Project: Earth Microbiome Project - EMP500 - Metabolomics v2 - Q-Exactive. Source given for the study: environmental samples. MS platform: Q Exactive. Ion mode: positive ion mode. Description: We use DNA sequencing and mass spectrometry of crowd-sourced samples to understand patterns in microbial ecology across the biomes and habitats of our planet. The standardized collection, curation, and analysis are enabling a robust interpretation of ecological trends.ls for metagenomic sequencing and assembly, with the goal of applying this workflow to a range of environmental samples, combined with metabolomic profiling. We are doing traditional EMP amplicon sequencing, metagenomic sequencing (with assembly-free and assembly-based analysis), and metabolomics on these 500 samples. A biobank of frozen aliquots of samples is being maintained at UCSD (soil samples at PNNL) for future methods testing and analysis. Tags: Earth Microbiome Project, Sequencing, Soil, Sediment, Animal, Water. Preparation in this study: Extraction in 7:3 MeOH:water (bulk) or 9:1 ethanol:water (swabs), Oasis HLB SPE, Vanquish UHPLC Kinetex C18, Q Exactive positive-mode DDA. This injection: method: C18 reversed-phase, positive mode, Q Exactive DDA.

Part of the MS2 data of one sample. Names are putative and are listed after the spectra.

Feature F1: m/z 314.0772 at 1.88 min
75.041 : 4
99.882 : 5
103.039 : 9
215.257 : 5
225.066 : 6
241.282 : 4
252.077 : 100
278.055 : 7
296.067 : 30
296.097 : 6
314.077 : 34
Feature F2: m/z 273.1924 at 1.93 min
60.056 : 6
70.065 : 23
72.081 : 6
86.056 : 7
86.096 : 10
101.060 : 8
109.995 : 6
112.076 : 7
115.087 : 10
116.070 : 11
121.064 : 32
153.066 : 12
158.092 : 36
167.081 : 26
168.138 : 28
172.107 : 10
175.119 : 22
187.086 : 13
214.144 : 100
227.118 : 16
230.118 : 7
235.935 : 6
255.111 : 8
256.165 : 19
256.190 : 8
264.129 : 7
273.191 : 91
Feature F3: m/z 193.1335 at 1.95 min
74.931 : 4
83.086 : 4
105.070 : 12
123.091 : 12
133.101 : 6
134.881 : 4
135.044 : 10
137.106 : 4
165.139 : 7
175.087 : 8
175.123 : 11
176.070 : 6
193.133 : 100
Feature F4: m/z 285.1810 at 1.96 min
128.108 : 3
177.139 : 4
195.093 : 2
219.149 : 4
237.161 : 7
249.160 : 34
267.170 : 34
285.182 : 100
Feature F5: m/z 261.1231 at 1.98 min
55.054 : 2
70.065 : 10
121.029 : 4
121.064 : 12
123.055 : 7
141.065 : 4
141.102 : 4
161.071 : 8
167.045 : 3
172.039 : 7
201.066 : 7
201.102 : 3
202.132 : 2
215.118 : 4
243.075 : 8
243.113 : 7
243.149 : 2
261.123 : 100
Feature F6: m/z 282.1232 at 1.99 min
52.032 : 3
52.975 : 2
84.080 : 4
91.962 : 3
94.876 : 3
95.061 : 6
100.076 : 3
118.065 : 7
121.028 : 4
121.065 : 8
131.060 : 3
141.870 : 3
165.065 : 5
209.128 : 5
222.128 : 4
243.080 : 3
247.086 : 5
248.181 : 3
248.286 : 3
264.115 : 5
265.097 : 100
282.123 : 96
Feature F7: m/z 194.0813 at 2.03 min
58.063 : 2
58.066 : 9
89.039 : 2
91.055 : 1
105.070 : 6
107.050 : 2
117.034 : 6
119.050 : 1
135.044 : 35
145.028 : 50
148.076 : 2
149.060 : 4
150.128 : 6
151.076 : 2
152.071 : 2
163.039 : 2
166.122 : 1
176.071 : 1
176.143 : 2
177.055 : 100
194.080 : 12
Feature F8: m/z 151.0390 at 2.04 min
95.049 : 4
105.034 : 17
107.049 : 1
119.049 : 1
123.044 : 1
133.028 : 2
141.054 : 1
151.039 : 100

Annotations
F1 (314.0772): Likely formula C15H11N3O5 ([M+H]+, ion C15H12N3O5+). Estimated probability 0.95.
Assigned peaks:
- 314.077: C15H12N3O5+ (precursor)
- 296.067: C15H10N3O4+ loss of H2O
- 278.055: C15H8N3O3+ loss of 2 H2O
- 252.077: C14H10N3O2+ loss of CH2O3
- 225.066: C13H9N2O2+ loss of C2H3NO3
F2 (273.1924): Likely formula C12H24N4O3 ([M+H]+, ion C12H25N4O3+).
Chance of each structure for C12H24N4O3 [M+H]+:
- Arg-C6:0, CCCCCC(=O)NC(CCCNC(=N)N)C(=O)O (in silico) 0.08
- CCC(C)CC(=O)NC(CCCNC(=N)N)C(=O)O (in silico) 0.03
- other 0.89
Assigned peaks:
- 273.191: C12H25N4O3+ (precursor)
- 256.165: C12H22N3O3+ loss of NH3
- 214.144: C11H20NO3+ loss of CH5N3
- 175.119: C6H15N4O2+ loss of C6H10O
- 172.107: C7H14N3O2+
- 168.138: C10H18NO+
- 158.092: C6H12N3O2+
- 121.064: C8H9O+
- 116.070: C5H10NO2+
- 115.087: C5H11N2O+
- 112.076: C6H10NO+
- 101.060: C5H9O2+
- 86.096: C5H12N+
- 72.081: C4H10N+
- 70.065: C4H8N+
F3 (193.1335): Composition C11H17N2O+; not identified further.
Assigned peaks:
- 193.133: C11H17N2O+ (precursor)
- 175.123: C11H15N2+ loss of H2O
- 165.139: C10H17N2+ loss of CO
- 133.101: C10H13+ loss of CH4N2O
- 123.091: C7H11N2+ loss of C4H6O
- 105.070: C8H9+ loss of C3H8N2O
- 83.086: C6H11+
F4 (285.1810): Likely formula C14H24N2O4 ([M+H]+, ion C14H25N2O4+).
Chance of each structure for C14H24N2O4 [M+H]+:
- CC(C)(C)CCc1cn2c(n1)C(O)C(O)C(O)C2CO 0.16
- CCCCCCc1cnc(C(O)C(O)C(O)CO)cn1 (in silico) 0.03
- other 0.81
Assigned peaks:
- 285.182: C14H25N2O4+ (precursor)
- 267.170: C14H23N2O3+ loss of H2O
- 249.160: C14H21N2O2+ loss of 2 H2O
- 237.161: C13H21N2O2+ loss of CH4O2
- 219.149: C13H19N2O+ loss of CH6O3
- 177.139: C11H17N2+
- 128.108: C7H14NO+
F5 (261.1231): Likely formula C14H16N2O3 ([M+H]+, ion C14H17N2O3+). Estimated probability 0.89.
Chance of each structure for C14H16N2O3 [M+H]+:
- cyclo(tyrosyl-prolyl), O=C1NC(Cc2ccc(O)cc2)C(=O)N2CCCC12 0.22
- other 0.78
Assigned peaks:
- 261.123: C14H17N2O3+ (precursor)
- 243.113: C14H15N2O2+ loss of H2O
- 215.118: C13H15N2O+ loss of CH2O2
- 201.102: C12H13N2O+ loss of C2H4O2
- 201.066: C11H9N2O2+ loss of C3H8O
- 172.039: C10H6NO2+ loss of C4H11NO
- 167.045: C7H7N2O3+ loss of C7H10
- 161.071: C9H9N2O+
- 141.102: C7H13N2O+
- 141.065: C6H9N2O2+
- 123.055: C6H7N2O+
- 121.064: C8H9O+
- 121.029: C7H5O2+
- 70.065: C4H8N+
- 55.054: C4H7+
F6 (282.1232): Composition C16H16N3O2+; not identified further.
Assigned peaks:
- 282.123: C16H16N3O2+ (precursor)
- 265.097: C16H13N2O2+ loss of NH3
- 247.086: C16H11N2O+ loss of H2O + NH3
- 165.065: C8H9N2O2+
- 121.065: C8H9O+
- 118.065: C8H8N+
- 95.061: C5H7N2+
F7 (194.0813): C10H11NO3, [M+H]+: Ferulamide or an isomer (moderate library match). COc1cc(C=CC(N)=O)ccc1O.
Assigned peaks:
- 194.080: C10H12NO3+ (precursor)
- 177.055: C10H9O3+ loss of NH3
- 163.039: C9H7O3+ loss of CH5N
- 152.071: C8H10NO2+ loss of C2H2O
- 151.076: C9H11O2+ loss of HNCO
- 149.060: C9H9O2+ loss of CH3NO
- 145.028: C9H5O2+ loss of CH7NO
- 135.044: C8H7O2+ loss of C2H5NO
- 119.050: C8H7O+ loss of C2H5NO2
- 117.034: C8H5O+ loss of C2H7NO2
- 91.055: C7H7+
- 89.039: C7H5+
F8 (151.0390): Composition C8H7O3+; not identified further. Estimated probability 0.92.
Assigned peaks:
- 151.039: C8H7O3+ (precursor)
- 133.028: C8H5O2+ loss of H2O
- 105.034: C7H5O+ loss of CH2O2
- 95.049: C6H7O+ loss of C2O2
